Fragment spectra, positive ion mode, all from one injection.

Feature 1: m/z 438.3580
81.0702 34 C6H9+
85.0651 21 C5H9O+
85.1013 20 C6H13+
89.0598 90
93.0700 28 C7H9+
95.0492 28 C6H7O+
95.0856 44 C7H11+
105.0338 20 C7H5O+
105.0702 21 C8H9+
107.0856 34 C8H11+
109.1011 26 C8H13+
113.0156 22
121.1016 22 C9H13+
131.0260 39
133.0860 40
147.0806 28 C10H11O+
149.0966 31 C10H13O+
163.0757 33 C10H11O2+
163.1333 36 C8H19O3+
182.1541 27 C11H20NO+
199.1331 48 C11H19O3+
210.1858 100 C13H24NO+
228.1964 48 C13H26NO2+
239.1479 28
258.9384 40
385.3134 23
403.3216 62 C26H43O3+ (H2O + NH3 lost)
420.3576 27
Result: Ion formula C26H48NO4+; adduct and structure open. tR 10.6 min.

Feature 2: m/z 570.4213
89.0598 10 C4H9O2+
130.1228 12
131.1263 5
133.0861 6 C6H13O3+
227.2008 100 C14H27O2+
230.1756 6 C12H24NO3+
231.1788 5
Result: Ion C28H60NO10+, likely [M+NH4]+ of C28H56O10; structure open. tR 10.7 min.
Ranked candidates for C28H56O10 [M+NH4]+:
- CCCCCCCCCCCC(=O)OCCOCCOCCOCCOCCOCCOCCOCCO (0.49)
- none of these (0.51)

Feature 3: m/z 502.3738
79.0545 6 C6H7+
85.1014 23 C6H13+
87.0442 8 C4H7O2+
89.0598 100
91.0543 6 C7H7+
93.0701 10 C7H9+
95.0856 6 C7H11+
105.0699 7 C8H9+
107.0855 23 C8H11+
109.0649 6 C7H9O+
121.0648 62 C8H9O+
121.1012 10 C9H13+
131.0856 16 C10H11+
133.0860 64
135.0808 9 C9H11O+
147.0806 14 C10H11O+
149.0963 37 C10H13O+
163.0755 13 C10H11O2+
163.1118 6 C11H15O+
165.0911 41 C10H13O2+
167.1068 29 C10H15O2+
177.1123 15
209.1173 15 C12H17O3+
247.0334 13
247.2058 24 C17H27O+
291.2319 38
359.2068 41 C18H31O7+ (C9H21N lost)
485.3477 24 C27H49O7+ (NH3 lost)
Result: Ion formula C27H52NO7+; adduct and structure open. Class: Benzene and substituted derivatives. tR 10.8 min.

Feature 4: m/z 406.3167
95.0856 11 C7H11+
103.0755 13 C5H11O2+
127.1119 5 C8H15O+
169.1224 9 C10H17O2+
185.1174 100 C10H17O3+
199.1328 5 C11H19O3+
313.2375 10 C18H33O4+ (C3H11NO2 lost)
Result: Ion C21H44NO6+, likely [M+NH4]+ of C21H40O6; structure open. Class: Fatty Acyls. tR 10.9 min.

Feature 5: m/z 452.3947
81.0701 8 C6H9+
85.0649 5 C5H9O+
85.1014 13 C6H13+
87.0441 5 C4H7O2+
89.0598 100
95.0856 12 C7H11+
97.1013 6 C7H13+
103.0390 11 C4H7O3+
107.0855 10 C8H11+
109.1011 12 C8H13+
111.1169 6 C8H15+
121.1013 6 C9H13+
123.1171 5 C9H15+
133.0860 72
147.1165 6 C11H15+
151.0966 5 C6H15O4+
154.1228 21 C9H16NO+
163.0755 14
172.1332 5 C9H18NO2+
173.1320 6 C13H17+
177.1124 12
195.1227 7 C8H19O5+
197.1530 5 C12H21O2+
210.1853 5 C13H24NO+
239.1490 52 C10H23O6+
253.1272 6
257.2482 8
407.3378 61 C22H47O6+ (C2H7N lost)
Result: Ion formula C24H54NO6+; adduct and structure open. Class: Organooxygen compounds. tR 11.0 min.

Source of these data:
Source given for the study: environmental samples
MS platform: Q Exactive
Study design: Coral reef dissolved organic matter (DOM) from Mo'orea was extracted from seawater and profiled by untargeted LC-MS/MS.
Setting: coral reef, Mo'orea
Method: Q Exactive LC-MS/MS, PPL extract
Material: seawater DOM (PPL extract)
Study: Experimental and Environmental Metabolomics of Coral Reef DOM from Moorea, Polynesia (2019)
